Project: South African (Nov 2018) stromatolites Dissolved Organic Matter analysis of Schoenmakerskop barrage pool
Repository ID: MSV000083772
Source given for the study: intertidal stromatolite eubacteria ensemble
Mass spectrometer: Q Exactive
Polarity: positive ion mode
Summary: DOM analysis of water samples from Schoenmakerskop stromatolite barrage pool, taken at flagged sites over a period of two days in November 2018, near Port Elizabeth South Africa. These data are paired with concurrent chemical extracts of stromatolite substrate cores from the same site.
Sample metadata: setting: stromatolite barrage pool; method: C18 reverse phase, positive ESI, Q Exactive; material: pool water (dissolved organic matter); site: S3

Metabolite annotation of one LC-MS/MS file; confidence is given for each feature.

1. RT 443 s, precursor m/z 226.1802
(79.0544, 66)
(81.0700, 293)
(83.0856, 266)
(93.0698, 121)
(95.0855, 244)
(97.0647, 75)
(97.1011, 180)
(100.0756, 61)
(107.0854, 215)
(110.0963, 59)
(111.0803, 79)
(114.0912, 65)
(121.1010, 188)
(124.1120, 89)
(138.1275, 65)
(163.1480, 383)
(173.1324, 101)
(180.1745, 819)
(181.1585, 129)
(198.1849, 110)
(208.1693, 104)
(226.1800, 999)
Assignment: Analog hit: Brassylic acid | O=C(O)CCCCCCCCCCCC(=O)O | [M+H-H2O]+ | delta -0.9840 | +HN -O. 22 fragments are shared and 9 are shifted. That gives C13H24NO2+. Likely change: O replaced by NH (such as acid to amide). The link is tentative.
Peak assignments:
79.0544: C6H7+ (loss of C7H17NO2)
81.0700: C6H9+ (loss of C7H15NO2)
83.0856: C6H11+ (loss of C7H13NO2)
93.0698: C7H9+ (loss of C6H15NO2)
95.0855: C7H11+ (loss of C6H13NO2)
97.0647: C6H9O+ (loss of C7H15NO)
97.1011: C7H13+ (loss of C6H11NO2)
100.0756: C5H10NO+ (loss of C8H14O)
107.0854: C8H11+ (loss of C5H13NO2)
110.0963: C7H12N+ (loss of C6H12O2)
111.0803: C7H11O+ (loss of C6H13NO)
114.0912: C6H12NO+ (loss of C7H12O)
124.1120: C8H14N+ (loss of C5H10O2)
138.1275: C9H16N+ (loss of C4H8O2)
163.1480: C12H19+ (loss of CH5NO2)
173.1324: C13H17+ (loss of 2 H2O + NH3)
180.1745: C12H22N+ (loss of CH2O2)
181.1585: C12H21O+ (loss of CH3NO)
208.1693: C13H22NO+ (loss of H2O)
226.1800: C13H24NO2+ precursor

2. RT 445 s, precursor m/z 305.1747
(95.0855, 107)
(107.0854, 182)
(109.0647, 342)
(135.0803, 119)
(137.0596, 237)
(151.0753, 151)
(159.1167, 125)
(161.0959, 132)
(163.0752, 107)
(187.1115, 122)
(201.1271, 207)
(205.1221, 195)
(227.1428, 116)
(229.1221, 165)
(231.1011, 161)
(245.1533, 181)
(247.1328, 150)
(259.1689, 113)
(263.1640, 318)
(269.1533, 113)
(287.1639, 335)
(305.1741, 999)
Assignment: Composition C18H25O4+; not identified further. Confidence 1.00.
Peak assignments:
95.0855: C7H11+
107.0854: C8H11+ (loss of C10H14O4)
109.0647: C7H9O+ (loss of C11H16O3)
135.0803: C9H11O+ (loss of C9H14O3)
137.0596: C8H9O2+ (loss of C10H16O2)
151.0753: C9H11O2+ (loss of C9H14O2)
159.1167: C12H15+ (loss of C6H10O4)
161.0959: C11H13O+ (loss of C7H12O3)
163.0752: C10H11O2+ (loss of C8H14O2)
187.1115: C13H15O+ (loss of C5H10O3)
201.1271: C14H17O+ (loss of C4H8O3)
205.1221: C13H17O2+ (loss of C5H8O2)
227.1428: C16H19O+ (loss of C2H6O3)
229.1221: C15H17O2+ (loss of C3H8O2)
231.1011: C14H15O3+ (loss of C4H10O)
245.1533: C16H21O2+ (loss of C2H4O2)
247.1328: C15H19O3+ (loss of C3H6O)
259.1689: C17H23O2+ (loss of CH2O2)
263.1640: C16H23O3+ (loss of C2H2O)
269.1533: C18H21O2+ (loss of 2 H2O)
287.1639: C18H23O3+ (loss of H2O)
305.1741: C18H25O4+ precursor

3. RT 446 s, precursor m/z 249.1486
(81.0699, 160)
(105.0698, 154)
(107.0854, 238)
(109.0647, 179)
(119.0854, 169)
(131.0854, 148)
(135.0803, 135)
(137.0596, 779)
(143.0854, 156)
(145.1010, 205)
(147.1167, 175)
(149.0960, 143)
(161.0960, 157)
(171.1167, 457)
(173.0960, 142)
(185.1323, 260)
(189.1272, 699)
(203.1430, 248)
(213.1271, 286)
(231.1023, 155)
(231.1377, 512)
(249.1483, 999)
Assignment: Composition C15H21O3+; not identified further. Confidence 1.00.
Peak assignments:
81.0699: C6H9+ (loss of C9H12O3)
105.0698: C8H9+ (loss of C7H12O3)
107.0854: C8H11+ (loss of C7H10O3)
109.0647: C7H9O+ (loss of C8H12O2)
119.0854: C9H11+ (loss of C6H10O3)
131.0854: C10H11+ (loss of C5H10O3)
135.0803: C9H11O+ (loss of C6H10O2)
137.0596: C8H9O2+ (loss of C7H12O)
143.0854: C11H11+ (loss of C4H10O3)
145.1010: C11H13+ (loss of C4H8O3)
147.1167: C11H15+ (loss of C4H6O3)
149.0960: C10H13O+ (loss of C5H8O2)
161.0960: C11H13O+ (loss of C4H8O2)
171.1167: C13H15+ (loss of C2H6O3)
173.0960: C12H13O+ (loss of C3H8O2)
185.1323: C14H17+ (loss of CH2O2 + H2O)
189.1272: C13H17O+ (loss of C2H4O2)
203.1430: C14H19O+ (loss of CH2O2)
213.1271: C15H17O+ (loss of 2 H2O)
231.1377: C15H19O2+ (loss of H2O)
249.1483: C15H21O3+ precursor

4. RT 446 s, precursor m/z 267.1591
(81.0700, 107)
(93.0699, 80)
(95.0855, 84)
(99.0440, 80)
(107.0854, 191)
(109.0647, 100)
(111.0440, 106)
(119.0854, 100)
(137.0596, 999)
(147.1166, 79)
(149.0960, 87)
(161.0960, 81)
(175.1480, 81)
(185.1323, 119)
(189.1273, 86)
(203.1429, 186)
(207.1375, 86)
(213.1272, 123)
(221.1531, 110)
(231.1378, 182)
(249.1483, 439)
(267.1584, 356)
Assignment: Composition C15H23O4+; not identified further. Confidence 1.00.
Peak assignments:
81.0700: C6H9+ (loss of C9H14O4)
93.0699: C7H9+ (loss of C8H14O4)
95.0855: C7H11+ (loss of C8H12O4)
99.0440: C5H7O2+ (loss of C10H16O2)
107.0854: C8H11+ (loss of C7H12O4)
109.0647: C7H9O+ (loss of C8H14O3)
111.0440: C6H7O2+ (loss of C9H16O2)
119.0854: C9H11+ (loss of C6H12O4)
137.0596: C8H9O2+ (loss of C7H14O2)
147.1166: C11H15+ (loss of C4H8O4)
149.0960: C10H13O+ (loss of C5H10O3)
161.0960: C11H13O+ (loss of C4H10O3)
175.1480: C13H19+ (loss of C2H4O4)
185.1323: C14H17+ (loss of CH6O4)
189.1273: C13H17O+ (loss of C2H6O3)
203.1429: C14H19O+ (loss of CH2O2 + H2O)
207.1375: C13H19O2+ (loss of C2H4O2)
213.1272: C15H17O+ (loss of 3 H2O)
221.1531: C14H21O2+ (loss of CH2O2)
231.1378: C15H19O2+ (loss of 2 H2O)
249.1483: C15H21O3+ (loss of H2O)
267.1584: C15H23O4+ precursor

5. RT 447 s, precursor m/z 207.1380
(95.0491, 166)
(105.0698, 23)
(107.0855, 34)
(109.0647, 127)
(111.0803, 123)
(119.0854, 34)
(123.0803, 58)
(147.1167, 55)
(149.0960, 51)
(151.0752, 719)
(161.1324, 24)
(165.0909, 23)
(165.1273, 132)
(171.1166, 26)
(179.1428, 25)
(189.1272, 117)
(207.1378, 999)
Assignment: Composition C13H19O2+; not identified further. Confidence 1.00.
Peak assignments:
95.0491: C6H7O+ (loss of C7H12O)
107.0855: C8H11+ (loss of C5H8O2)
109.0647: C7H9O+ (loss of C6H10O)
111.0803: C7H11O+ (loss of C6H8O)
119.0854: C9H11+ (loss of C4H8O2)
123.0803: C8H11O+ (loss of C5H8O)
147.1167: C11H15+ (loss of C2H4O2)
149.0960: C10H13O+ (loss of C3H6O)
151.0752: C9H11O2+ (loss of C4H8)
165.1273: C11H17O+ (loss of C2H2O)
189.1272: C13H17O+ (loss of H2O)
207.1378: C13H19O2+ precursor

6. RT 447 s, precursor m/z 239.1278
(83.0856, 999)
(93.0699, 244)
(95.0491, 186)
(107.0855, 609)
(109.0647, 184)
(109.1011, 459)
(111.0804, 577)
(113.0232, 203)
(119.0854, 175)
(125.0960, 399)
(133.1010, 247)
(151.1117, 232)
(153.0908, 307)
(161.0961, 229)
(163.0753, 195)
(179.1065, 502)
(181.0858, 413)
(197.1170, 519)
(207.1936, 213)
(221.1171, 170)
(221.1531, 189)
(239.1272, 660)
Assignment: C13H19O4+; most likely C13H18O4 as [M+H]+. No structure assigned. Confidence 0.95.
Peak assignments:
83.0856: C6H11+ (loss of C7H8O4)
93.0699: C7H9+ (loss of C6H10O4)
95.0491: C6H7O+ (loss of C7H12O3)
107.0855: C8H11+ (loss of C5H8O4)
109.0647: C7H9O+ (loss of C6H10O3)
109.1011: C8H13+ (loss of C5H6O4)
111.0804: C7H11O+ (loss of C6H8O3)
113.0232: C5H5O3+ (loss of C8H14O)
119.0854: C9H11+ (loss of C4H8O4)
125.0960: C8H13O+ (loss of C5H6O3)
151.1117: C10H15O+ (loss of C3H4O3)
153.0908: C9H13O2+ (loss of C4H6O2)
161.0961: C11H13O+ (loss of C2H6O3)
163.0753: C10H11O2+ (loss of C3H8O2)
179.1065: C11H15O2+ (loss of C2H4O2)
181.0858: C10H13O3+ (loss of C3H6O)
197.1170: C11H17O3+ (loss of C2H2O)
221.1171: C13H17O3+ (loss of H2O)
239.1272: C13H19O4+ precursor

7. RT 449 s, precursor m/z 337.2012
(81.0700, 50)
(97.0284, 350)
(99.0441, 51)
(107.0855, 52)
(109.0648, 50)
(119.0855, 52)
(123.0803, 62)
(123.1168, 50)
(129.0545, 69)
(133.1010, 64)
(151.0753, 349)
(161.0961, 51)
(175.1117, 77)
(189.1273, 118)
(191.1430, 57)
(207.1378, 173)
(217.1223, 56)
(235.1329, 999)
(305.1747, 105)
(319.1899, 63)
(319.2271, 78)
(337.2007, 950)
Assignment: Composition C19H29O5+; not identified further. Confidence 1.00.
Peak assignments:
81.0700: C6H9+
97.0284: C5H5O2+
99.0441: C5H7O2+
107.0855: C8H11+
109.0648: C7H9O+
119.0855: C9H11+
123.0803: C8H11O+
123.1168: C9H15+
129.0545: C6H9O3+
151.0753: C9H11O2+ (loss of C10H18O3)
161.0961: C11H13O+ (loss of C8H16O4)
175.1117: C12H15O+ (loss of C7H14O4)
189.1273: C13H17O+ (loss of C6H12O4)
191.1430: C13H19O+ (loss of C6H10O4)
207.1378: C13H19O2+ (loss of C6H10O3)
217.1223: C14H17O2+ (loss of C5H12O3)
235.1329: C14H19O3+ (loss of C5H10O2)
305.1747: C18H25O4+ (loss of CH4O)
319.1899: C19H27O4+ (loss of H2O)
337.2007: C19H29O5+ precursor

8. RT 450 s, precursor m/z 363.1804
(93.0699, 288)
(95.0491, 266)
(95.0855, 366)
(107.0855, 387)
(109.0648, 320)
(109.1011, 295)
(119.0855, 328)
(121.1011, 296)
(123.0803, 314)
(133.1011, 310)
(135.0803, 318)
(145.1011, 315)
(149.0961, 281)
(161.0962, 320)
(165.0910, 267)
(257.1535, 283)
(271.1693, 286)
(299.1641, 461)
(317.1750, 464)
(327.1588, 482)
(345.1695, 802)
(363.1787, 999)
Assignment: C20H27O6+; most likely C20H26O6 as [M+H]+. No structure assigned. Confidence 0.75.
Peak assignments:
93.0699: C7H9+
95.0491: C6H7O+
95.0855: C7H11+
107.0855: C8H11+
109.0648: C7H9O+
109.1011: C8H13+
119.0855: C9H11+
123.0803: C8H11O+
135.0803: C9H11O+
145.1011: C11H13+
149.0961: C10H13O+
161.0962: C11H13O+
165.0910: C10H13O2+ (loss of C10H14O4)
257.1535: C17H21O2+ (loss of C3H6O4)
271.1693: C18H23O2+ (loss of C2H4O4)
299.1641: C19H23O3+ (loss of CH2O2 + H2O)
317.1750: C19H25O4+ (loss of CH2O2)
327.1588: C20H23O4+ (loss of 2 H2O)
345.1695: C20H25O5+ (loss of H2O)
363.1787: C20H27O6+ precursor

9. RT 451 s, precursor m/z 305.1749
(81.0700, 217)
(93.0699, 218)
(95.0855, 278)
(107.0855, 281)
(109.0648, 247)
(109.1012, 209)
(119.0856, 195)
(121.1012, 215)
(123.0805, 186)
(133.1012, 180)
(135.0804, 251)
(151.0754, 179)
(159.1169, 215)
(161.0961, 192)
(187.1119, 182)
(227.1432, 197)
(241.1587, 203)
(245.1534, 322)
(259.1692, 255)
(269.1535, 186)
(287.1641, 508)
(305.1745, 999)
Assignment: Composition C18H25O4+; not identified further. Confidence 1.00.
Peak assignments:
81.0700: C6H9+
93.0699: C7H9+
95.0855: C7H11+
107.0855: C8H11+ (loss of C10H14O4)
109.0648: C7H9O+ (loss of C11H16O3)
109.1012: C8H13+ (loss of C10H12O4)
119.0856: C9H11+ (loss of C9H14O4)
123.0805: C8H11O+ (loss of C10H14O3)
135.0804: C9H11O+ (loss of C9H14O3)
151.0754: C9H11O2+ (loss of C9H14O2)
159.1169: C12H15+ (loss of C6H10O4)
161.0961: C11H13O+ (loss of C7H12O3)
187.1119: C13H15O+ (loss of C5H10O3)
227.1432: C16H19O+ (loss of C2H6O3)
241.1587: C17H21O+ (loss of CH2O2 + H2O)
245.1534: C16H21O2+ (loss of C2H4O2)
259.1692: C17H23O2+ (loss of CH2O2)
269.1535: C18H21O2+ (loss of 2 H2O)
287.1641: C18H23O3+ (loss of H2O)
305.1745: C18H25O4+ precursor

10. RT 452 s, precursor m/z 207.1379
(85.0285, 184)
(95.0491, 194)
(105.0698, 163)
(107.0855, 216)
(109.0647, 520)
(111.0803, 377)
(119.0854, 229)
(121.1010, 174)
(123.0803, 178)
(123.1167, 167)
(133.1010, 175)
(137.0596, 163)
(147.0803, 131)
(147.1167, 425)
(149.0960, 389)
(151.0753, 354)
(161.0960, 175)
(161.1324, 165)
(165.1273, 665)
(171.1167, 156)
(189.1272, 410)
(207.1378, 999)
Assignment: Composition C13H19O2+; not identified further. Confidence 1.00. Possibly an in-source product of 7.
Peak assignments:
85.0285: C4H5O2+ (loss of C9H14)
95.0491: C6H7O+ (loss of C7H12O)
105.0698: C8H9+ (loss of C5H10O2)
107.0855: C8H11+ (loss of C5H8O2)
109.0647: C7H9O+ (loss of C6H10O)
111.0803: C7H11O+ (loss of C6H8O)
119.0854: C9H11+ (loss of C4H8O2)
123.0803: C8H11O+ (loss of C5H8O)
123.1167: C9H15+ (loss of C4H4O2)
137.0596: C8H9O2+ (loss of C5H10)
147.0803: C10H11O+ (loss of C3H8O)
147.1167: C11H15+ (loss of C2H4O2)
149.0960: C10H13O+ (loss of C3H6O)
151.0753: C9H11O2+ (loss of C4H8)
161.0960: C11H13O+ (loss of C2H6O)
161.1324: C12H17+ (loss of CH2O2)
165.1273: C11H17O+ (loss of C2H2O)
171.1167: C13H15+ (loss of 2 H2O)
189.1272: C13H17O+ (loss of H2O)
207.1378: C13H19O2+ precursor

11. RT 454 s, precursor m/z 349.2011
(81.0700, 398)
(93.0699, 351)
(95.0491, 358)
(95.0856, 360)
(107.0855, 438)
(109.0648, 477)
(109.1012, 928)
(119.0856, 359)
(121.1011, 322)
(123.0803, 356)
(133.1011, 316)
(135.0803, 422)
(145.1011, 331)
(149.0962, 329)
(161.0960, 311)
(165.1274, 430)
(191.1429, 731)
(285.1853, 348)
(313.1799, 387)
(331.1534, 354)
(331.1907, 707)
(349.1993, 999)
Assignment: Composition C20H29O5+; not identified further. Confidence 1.00.
Peak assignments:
81.0700: C6H9+
93.0699: C7H9+
95.0491: C6H7O+
95.0856: C7H11+
107.0855: C8H11+
109.0648: C7H9O+
109.1012: C8H13+
119.0856: C9H11+
123.0803: C8H11O+
135.0803: C9H11O+
145.1011: C11H13+
149.0962: C10H13O+
161.0960: C11H13O+ (loss of C9H16O4)
165.1274: C11H17O+ (loss of C9H12O4)
191.1429: C13H19O+ (loss of C7H10O4)
285.1853: C19H25O2+ (loss of CH2O2 + H2O)
313.1799: C20H25O3+ (loss of 2 H2O)
331.1907: C20H27O4+ (loss of H2O)
349.1993: C20H29O5+ precursor

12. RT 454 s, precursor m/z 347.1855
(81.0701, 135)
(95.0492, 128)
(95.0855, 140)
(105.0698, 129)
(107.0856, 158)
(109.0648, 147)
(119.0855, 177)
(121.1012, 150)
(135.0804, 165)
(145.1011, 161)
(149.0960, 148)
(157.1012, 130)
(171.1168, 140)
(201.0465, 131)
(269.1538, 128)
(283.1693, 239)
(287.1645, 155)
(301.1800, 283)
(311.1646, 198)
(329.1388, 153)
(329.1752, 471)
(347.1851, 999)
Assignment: Composition C20H27O5+; not identified further. Confidence 1.00.
Peak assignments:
81.0701: C6H9+
95.0492: C6H7O+
95.0855: C7H11+
105.0698: C8H9+
107.0856: C8H11+
109.0648: C7H9O+
119.0855: C9H11+
135.0804: C9H11O+
145.1011: C11H13+
149.0960: C10H13O+ (loss of C10H14O4)
157.1012: C12H13+ (loss of C8H14O5)
171.1168: C13H15+ (loss of C7H12O5)
269.1538: C18H21O2+ (loss of C2H6O3)
283.1693: C19H23O2+ (loss of CH2O2 + H2O)
287.1645: C18H23O3+ (loss of C2H4O2)
301.1800: C19H25O3+ (loss of CH2O2)
311.1646: C20H23O3+ (loss of 2 H2O)
329.1752: C20H25O4+ (loss of H2O)
347.1851: C20H27O5+ precursor

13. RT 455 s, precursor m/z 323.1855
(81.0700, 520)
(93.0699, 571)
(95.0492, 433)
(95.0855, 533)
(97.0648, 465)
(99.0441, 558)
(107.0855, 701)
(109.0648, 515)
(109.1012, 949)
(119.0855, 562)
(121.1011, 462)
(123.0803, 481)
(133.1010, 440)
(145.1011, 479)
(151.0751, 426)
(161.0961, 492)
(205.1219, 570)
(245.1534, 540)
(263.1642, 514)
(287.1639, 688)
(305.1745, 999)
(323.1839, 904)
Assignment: C18H27O5+; most likely C18H26O5 as [M+H]+. No structure assigned. Confidence 0.81.
Peak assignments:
81.0700: C6H9+
93.0699: C7H9+
95.0492: C6H7O+
95.0855: C7H11+
97.0648: C6H9O+
99.0441: C5H7O2+
107.0855: C8H11+
109.0648: C7H9O+
109.1012: C8H13+
119.0855: C9H11+
123.0803: C8H11O+
145.1011: C11H13+ (loss of C7H14O5)
151.0751: C9H11O2+ (loss of C9H16O3)
161.0961: C11H13O+ (loss of C7H14O4)
205.1219: C13H17O2+ (loss of C5H10O3)
245.1534: C16H21O2+ (loss of C2H6O3)
263.1642: C16H23O3+ (loss of C2H4O2)
287.1639: C18H23O3+ (loss of 2 H2O)
305.1745: C18H25O4+ (loss of H2O)
323.1839: C18H27O5+ precursor

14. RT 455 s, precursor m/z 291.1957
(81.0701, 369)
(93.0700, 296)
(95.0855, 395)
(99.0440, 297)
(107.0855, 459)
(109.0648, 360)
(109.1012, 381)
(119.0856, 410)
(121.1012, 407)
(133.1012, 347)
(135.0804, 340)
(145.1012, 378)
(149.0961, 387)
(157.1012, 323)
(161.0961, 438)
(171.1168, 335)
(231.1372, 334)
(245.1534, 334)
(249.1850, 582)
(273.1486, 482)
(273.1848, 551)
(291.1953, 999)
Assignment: Composition C18H27O3+; not identified further. Confidence 1.00.
Peak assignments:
81.0701: C6H9+
93.0700: C7H9+ (loss of C11H18O3)
95.0855: C7H11+ (loss of C11H16O3)
99.0440: C5H7O2+ (loss of C13H20O)
107.0855: C8H11+ (loss of C10H16O3)
109.0648: C7H9O+ (loss of C11H18O2)
109.1012: C8H13+ (loss of C10H14O3)
119.0856: C9H11+ (loss of C9H16O3)
135.0804: C9H11O+ (loss of C9H16O2)
145.1012: C11H13+ (loss of C7H14O3)
149.0961: C10H13O+ (loss of C8H14O2)
157.1012: C12H13+ (loss of C6H14O3)
161.0961: C11H13O+ (loss of C7H14O2)
171.1168: C13H15+ (loss of C5H12O3)
231.1372: C15H19O2+ (loss of C3H8O)
245.1534: C16H21O2+ (loss of C2H6O)
249.1850: C16H25O2+ (loss of C2H2O)
273.1848: C18H25O2+ (loss of H2O)
291.1953: C18H27O3+ precursor

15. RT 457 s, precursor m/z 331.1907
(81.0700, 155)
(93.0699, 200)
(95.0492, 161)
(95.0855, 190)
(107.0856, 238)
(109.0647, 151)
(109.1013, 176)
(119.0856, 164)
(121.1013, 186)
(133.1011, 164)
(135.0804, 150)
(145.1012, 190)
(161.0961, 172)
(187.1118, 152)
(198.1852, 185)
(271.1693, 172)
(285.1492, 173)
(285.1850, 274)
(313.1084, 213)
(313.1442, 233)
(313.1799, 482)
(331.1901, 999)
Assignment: Composition C20H27O4+; not identified further. Confidence 1.00.
Peak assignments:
81.0700: C6H9+
93.0699: C7H9+
95.0492: C6H7O+
95.0855: C7H11+
107.0856: C8H11+
109.0647: C7H9O+
109.1013: C8H13+
119.0856: C9H11+
135.0804: C9H11O+ (loss of C11H16O3)
145.1012: C11H13+ (loss of C9H14O4)
161.0961: C11H13O+ (loss of C9H14O3)
187.1118: C13H15O+ (loss of C7H12O3)
271.1693: C18H23O2+ (loss of C2H4O2)
285.1492: C18H21O3+ (loss of C2H6O)
285.1850: C19H25O2+ (loss of CH2O2)
313.1799: C20H25O3+ (loss of H2O)
331.1901: C20H27O4+ precursor

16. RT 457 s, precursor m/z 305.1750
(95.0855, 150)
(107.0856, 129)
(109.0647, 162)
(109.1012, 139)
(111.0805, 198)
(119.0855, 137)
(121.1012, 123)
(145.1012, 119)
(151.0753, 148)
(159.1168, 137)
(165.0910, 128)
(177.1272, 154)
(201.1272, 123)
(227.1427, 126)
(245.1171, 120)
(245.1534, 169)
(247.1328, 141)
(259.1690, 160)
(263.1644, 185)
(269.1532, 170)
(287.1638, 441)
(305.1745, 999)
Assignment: Composition C18H25O4+; not identified further. Confidence 1.00.
Peak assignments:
95.0855: C7H11+
107.0856: C8H11+ (loss of C10H14O4)
109.0647: C7H9O+ (loss of C11H16O3)
109.1012: C8H13+ (loss of C10H12O4)
111.0805: C7H11O+ (loss of C11H14O3)
119.0855: C9H11+ (loss of C9H14O4)
145.1012: C11H13+ (loss of C7H12O4)
151.0753: C9H11O2+ (loss of C9H14O2)
159.1168: C12H15+ (loss of C6H10O4)
165.0910: C10H13O2+ (loss of C8H12O2)
177.1272: C12H17O+ (loss of C6H8O3)
201.1272: C14H17O+ (loss of C4H8O3)
227.1427: C16H19O+ (loss of C2H6O3)
245.1171: C15H17O3+ (loss of C3H8O)
245.1534: C16H21O2+ (loss of C2H4O2)
247.1328: C15H19O3+ (loss of C3H6O)
259.1690: C17H23O2+ (loss of CH2O2)
263.1644: C16H23O3+ (loss of C2H2O)
269.1532: C18H21O2+ (loss of 2 H2O)
287.1638: C18H23O3+ (loss of H2O)
305.1745: C18H25O4+ precursor

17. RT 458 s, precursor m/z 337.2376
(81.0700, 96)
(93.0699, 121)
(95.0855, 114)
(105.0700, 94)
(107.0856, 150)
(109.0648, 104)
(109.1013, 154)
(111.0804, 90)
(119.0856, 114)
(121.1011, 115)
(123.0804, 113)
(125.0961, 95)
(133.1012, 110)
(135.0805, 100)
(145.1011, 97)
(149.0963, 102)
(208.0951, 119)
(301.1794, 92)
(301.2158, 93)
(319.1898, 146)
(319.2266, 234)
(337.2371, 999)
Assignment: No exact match. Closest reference: FA 18:2;O3 ([M+H-2H2O]+ 293.2111), shifted by +44.0262 (+C2H4O). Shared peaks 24, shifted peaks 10. That gives C20H33O4+. The link is tentative.
Peak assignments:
81.0700: C6H9+
93.0699: C7H9+
95.0855: C7H11+
105.0700: C8H9+
107.0856: C8H11+
109.0648: C7H9O+
109.1013: C8H13+
111.0804: C7H11O+
119.0856: C9H11+
123.0804: C8H11O+
125.0961: C8H13O+
135.0805: C9H11O+
145.1011: C11H13+ (loss of C9H20O4)
149.0963: C10H13O+ (loss of C10H20O3)
301.2158: C20H29O2+ (loss of 2 H2O)
319.2266: C20H31O3+ (loss of H2O)
337.2371: C20H33O4+ precursor

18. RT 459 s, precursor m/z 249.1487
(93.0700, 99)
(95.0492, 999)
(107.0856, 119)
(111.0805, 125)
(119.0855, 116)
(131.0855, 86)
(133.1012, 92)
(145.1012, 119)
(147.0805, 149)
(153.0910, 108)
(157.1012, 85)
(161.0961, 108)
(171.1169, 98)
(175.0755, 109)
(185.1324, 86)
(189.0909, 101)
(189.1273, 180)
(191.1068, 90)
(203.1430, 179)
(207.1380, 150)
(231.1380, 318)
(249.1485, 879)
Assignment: C15H21O3+; most likely C15H20O3 as [M+H]+. No structure assigned. Confidence 0.80.
Peak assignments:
93.0700: C7H9+ (loss of C8H12O3)
95.0492: C6H7O+ (loss of C9H14O2)
107.0856: C8H11+ (loss of C7H10O3)
111.0805: C7H11O+ (loss of C8H10O2)
119.0855: C9H11+ (loss of C6H10O3)
131.0855: C10H11+ (loss of C5H10O3)
145.1012: C11H13+ (loss of C4H8O3)
147.0805: C10H11O+ (loss of C5H10O2)
153.0910: C9H13O2+ (loss of C6H8O)
157.1012: C12H13+ (loss of C3H8O3)
161.0961: C11H13O+ (loss of C4H8O2)
171.1169: C13H15+ (loss of C2H6O3)
175.0755: C11H11O2+ (loss of C4H10O)
185.1324: C14H17+ (loss of CH2O2 + H2O)
189.0909: C12H13O2+ (loss of C3H8O)
189.1273: C13H17O+ (loss of C2H4O2)
191.1068: C12H15O2+ (loss of C3H6O)
203.1430: C14H19O+ (loss of CH2O2)
207.1380: C13H19O2+ (loss of C2H2O)
231.1380: C15H19O2+ (loss of H2O)
249.1485: C15H21O3+ precursor

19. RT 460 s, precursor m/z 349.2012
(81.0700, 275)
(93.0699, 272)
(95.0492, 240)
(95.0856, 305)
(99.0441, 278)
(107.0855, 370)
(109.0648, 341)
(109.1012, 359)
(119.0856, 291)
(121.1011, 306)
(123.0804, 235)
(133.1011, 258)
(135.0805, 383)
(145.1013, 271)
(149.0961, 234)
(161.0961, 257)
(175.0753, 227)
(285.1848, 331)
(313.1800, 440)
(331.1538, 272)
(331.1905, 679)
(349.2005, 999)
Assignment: Composition C20H29O5+; not identified further. Confidence 1.00.
Candidates, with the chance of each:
CC1=CC2C(C(O)C(O)C(C)=CC34OC3(CC(C)C4O)C1=O)C2(C)C as [M+H]+: 0.06
Ingol, CC1=CC23OC2(CC(C)C3O)C(=O)C(C)C(O)C2C(C(O)C1O)C2(C)C as [M+H-H2O]+: 0.04
something else: 0.90
Peak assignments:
81.0700: C6H9+
93.0699: C7H9+
95.0492: C6H7O+
95.0856: C7H11+
99.0441: C5H7O2+
107.0855: C8H11+
109.0648: C7H9O+
109.1012: C8H13+
119.0856: C9H11+
123.0804: C8H11O+
135.0805: C9H11O+
145.1013: C11H13+
149.0961: C10H13O+
161.0961: C11H13O+ (loss of C9H16O4)
175.0753: C11H11O2+ (loss of C9H18O3)
285.1848: C19H25O2+ (loss of CH2O2 + H2O)
313.1800: C20H25O3+ (loss of 2 H2O)
331.1905: C20H27O4+ (loss of H2O)
349.2005: C20H29O5+ precursor

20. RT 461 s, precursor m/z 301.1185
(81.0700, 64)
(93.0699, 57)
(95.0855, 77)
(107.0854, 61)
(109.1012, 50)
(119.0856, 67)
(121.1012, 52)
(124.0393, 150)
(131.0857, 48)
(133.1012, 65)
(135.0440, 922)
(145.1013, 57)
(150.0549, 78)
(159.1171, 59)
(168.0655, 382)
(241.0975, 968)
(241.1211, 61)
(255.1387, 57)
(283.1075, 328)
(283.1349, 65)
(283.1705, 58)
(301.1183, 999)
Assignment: Composition C16H17N2O4+; not identified further. Confidence 0.99.
Peak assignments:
81.0700: C6H9+
93.0699: C7H9+
95.0855: C7H11+
107.0854: C8H11+ (loss of C8H6N2O4)
109.1012: C8H13+ (loss of C8H4N2O4)
119.0856: C9H11+ (loss of C7H6N2O4)
124.0393: C6H6NO2+ (loss of C10H11NO2)
131.0857: C10H11+ (loss of C6H6N2O4)
135.0440: C8H7O2+ (loss of C8H10N2O2)
145.1013: C11H13+ (loss of C5H4N2O4)
150.0549: C8H8NO2+ (loss of C8H9NO2)
159.1171: C12H15+ (loss of C4H2N2O4)
168.0655: C8H10NO3+ (loss of C8H7NO)
241.0975: C14H13N2O2+ (loss of C2H4O2)
283.1075: C16H15N2O3+ (loss of H2O)
301.1183: C16H17N2O4+ precursor

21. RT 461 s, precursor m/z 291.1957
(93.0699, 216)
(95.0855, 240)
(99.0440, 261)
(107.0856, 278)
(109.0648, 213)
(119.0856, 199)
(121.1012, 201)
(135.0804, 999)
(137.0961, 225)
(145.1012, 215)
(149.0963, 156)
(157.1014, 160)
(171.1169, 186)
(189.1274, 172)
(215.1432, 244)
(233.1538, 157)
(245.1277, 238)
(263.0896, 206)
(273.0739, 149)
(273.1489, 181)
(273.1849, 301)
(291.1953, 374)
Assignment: C18H27O3+; most likely C18H26O3 as [M+H]+. No structure assigned. Confidence 0.73.
Candidates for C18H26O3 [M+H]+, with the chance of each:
15,16-bisnor-13-oxo-8(17),11Elabdadien-19-oic acid, C=C1CCC2C(C)(C(=O)O)CCCC2(C)C1C=CC(C)=O: 0.09
CC(=O)C=CC=C(C)C=CC12OC1(C)CC(O)CC2(C)C (in silico): 0.04
something else: 0.87
Peak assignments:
93.0699: C7H9+ (loss of C11H18O3)
95.0855: C7H11+ (loss of C11H16O3)
99.0440: C5H7O2+ (loss of C13H20O)
107.0856: C8H11+ (loss of C10H16O3)
109.0648: C7H9O+ (loss of C11H18O2)
119.0856: C9H11+ (loss of C9H16O3)
135.0804: C9H11O+ (loss of C9H16O2)
137.0961: C9H13O+ (loss of C9H14O2)
145.1012: C11H13+ (loss of C7H14O3)
149.0963: C10H13O+ (loss of C8H14O2)
157.1014: C12H13+ (loss of C6H14O3)
171.1169: C13H15+ (loss of C5H12O3)
189.1274: C13H17O+ (loss of C5H10O2)
215.1432: C15H19O+ (loss of C3H8O2)
233.1538: C15H21O2+ (loss of C3H6O)
273.1849: C18H25O2+ (loss of H2O)
291.1953: C18H27O3+ precursor

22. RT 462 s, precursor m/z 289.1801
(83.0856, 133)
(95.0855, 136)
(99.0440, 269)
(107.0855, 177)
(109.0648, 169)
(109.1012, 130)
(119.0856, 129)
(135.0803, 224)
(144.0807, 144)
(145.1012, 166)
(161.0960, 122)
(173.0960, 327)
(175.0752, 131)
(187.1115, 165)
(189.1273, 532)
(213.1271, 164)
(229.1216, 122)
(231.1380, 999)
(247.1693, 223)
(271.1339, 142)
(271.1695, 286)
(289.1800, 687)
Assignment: Composition C18H25O3+; not identified further. Confidence 0.99.
Peak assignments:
83.0856: C6H11+
95.0855: C7H11+ (loss of C11H14O3)
99.0440: C5H7O2+ (loss of C13H18O)
107.0855: C8H11+ (loss of C10H14O3)
109.0648: C7H9O+ (loss of C11H16O2)
109.1012: C8H13+ (loss of C10H12O3)
119.0856: C9H11+ (loss of C9H14O3)
135.0803: C9H11O+ (loss of C9H14O2)
145.1012: C11H13+ (loss of C7H12O3)
161.0960: C11H13O+ (loss of C7H12O2)
173.0960: C12H13O+ (loss of C6H12O2)
175.0752: C11H11O2+ (loss of C7H14O)
187.1115: C13H15O+ (loss of C5H10O2)
189.1273: C13H17O+ (loss of C5H8O2)
213.1271: C15H17O+ (loss of C3H8O2)
229.1216: C15H17O2+ (loss of C3H8O)
231.1380: C15H19O2+ (loss of C3H6O)
247.1693: C16H23O2+ (loss of C2H2O)
271.1695: C18H23O2+ (loss of H2O)
289.1800: C18H25O3+ precursor

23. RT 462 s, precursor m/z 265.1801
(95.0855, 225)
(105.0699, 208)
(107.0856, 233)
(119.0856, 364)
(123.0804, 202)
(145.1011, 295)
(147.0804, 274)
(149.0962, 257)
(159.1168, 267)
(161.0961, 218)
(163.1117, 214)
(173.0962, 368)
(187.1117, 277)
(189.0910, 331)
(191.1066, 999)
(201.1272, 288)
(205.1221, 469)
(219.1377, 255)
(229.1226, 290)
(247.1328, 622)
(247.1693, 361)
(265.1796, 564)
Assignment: Composition C16H25O3+; not identified further. Confidence 1.00.
Peak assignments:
95.0855: C7H11+ (loss of C9H14O3)
105.0699: C8H9+ (loss of C8H16O3)
107.0856: C8H11+ (loss of C8H14O3)
119.0856: C9H11+ (loss of C7H14O3)
123.0804: C8H11O+ (loss of C8H14O2)
145.1011: C11H13+ (loss of C5H12O3)
147.0804: C10H11O+ (loss of C6H14O2)
149.0962: C10H13O+ (loss of C6H12O2)
159.1168: C12H15+ (loss of C4H10O3)
161.0961: C11H13O+ (loss of C5H12O2)
163.1117: C11H15O+ (loss of C5H10O2)
187.1117: C13H15O+ (loss of C3H10O2)
191.1066: C12H15O2+ (loss of C4H10O)
201.1272: C14H17O+ (loss of C2H8O2)
205.1221: C13H17O2+ (loss of C3H8O)
219.1377: C14H19O2+ (loss of C2H6O)
247.1693: C16H23O2+ (loss of H2O)
265.1796: C16H25O3+ precursor

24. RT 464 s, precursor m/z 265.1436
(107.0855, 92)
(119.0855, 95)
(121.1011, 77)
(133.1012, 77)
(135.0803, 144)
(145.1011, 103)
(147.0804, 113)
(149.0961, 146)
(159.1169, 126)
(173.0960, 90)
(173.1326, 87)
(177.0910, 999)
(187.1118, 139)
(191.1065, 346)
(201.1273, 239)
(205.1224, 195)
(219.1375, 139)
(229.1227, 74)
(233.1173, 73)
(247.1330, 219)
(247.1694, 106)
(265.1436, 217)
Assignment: Composition C15H21O4+; not identified further. Confidence 1.00.
Peak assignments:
107.0855: C8H11+ (loss of C7H10O4)
119.0855: C9H11+ (loss of C6H10O4)
135.0803: C9H11O+ (loss of C6H10O3)
145.1011: C11H13+ (loss of C4H8O4)
147.0804: C10H11O+ (loss of C5H10O3)
149.0961: C10H13O+ (loss of C5H8O3)
159.1169: C12H15+ (loss of C3H6O4)
173.0960: C12H13O+ (loss of C3H8O3)
173.1326: C13H17+ (loss of C2H4O4)
177.0910: C11H13O2+ (loss of C4H8O2)
187.1118: C13H15O+ (loss of C2H6O3)
191.1065: C12H15O2+ (loss of C3H6O2)
201.1273: C14H17O+ (loss of CH2O2 + H2O)
205.1224: C13H17O2+ (loss of C2H4O2)
219.1375: C14H19O2+ (loss of CH2O2)
229.1227: C15H17O2+ (loss of 2 H2O)
233.1173: C14H17O3+ (loss of CH4O)
247.1330: C15H19O3+ (loss of H2O)
265.1436: C15H21O4+ precursor

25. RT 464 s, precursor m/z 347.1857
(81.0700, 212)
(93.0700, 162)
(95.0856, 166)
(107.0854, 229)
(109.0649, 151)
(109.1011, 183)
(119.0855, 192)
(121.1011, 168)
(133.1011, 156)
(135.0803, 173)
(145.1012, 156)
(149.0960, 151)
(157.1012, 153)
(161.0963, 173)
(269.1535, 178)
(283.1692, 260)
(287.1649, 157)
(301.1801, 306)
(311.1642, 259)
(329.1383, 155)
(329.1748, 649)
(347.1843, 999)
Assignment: Composition C20H27O5+; not identified further. Confidence 1.00.
Peak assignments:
81.0700: C6H9+
93.0700: C7H9+
95.0856: C7H11+
107.0854: C8H11+
109.0649: C7H9O+
109.1011: C8H13+
119.0855: C9H11+
135.0803: C9H11O+
145.1012: C11H13+
149.0960: C10H13O+ (loss of C10H14O4)
157.1012: C12H13+ (loss of C8H14O5)
161.0963: C11H13O+ (loss of C9H14O4)
269.1535: C18H21O2+ (loss of C2H6O3)
283.1692: C19H23O2+ (loss of CH2O2 + H2O)
287.1649: C18H23O3+ (loss of C2H4O2)
301.1801: C19H25O3+ (loss of CH2O2)
311.1642: C20H23O3+ (loss of 2 H2O)
329.1748: C20H25O4+ (loss of H2O)
347.1843: C20H27O5+ precursor
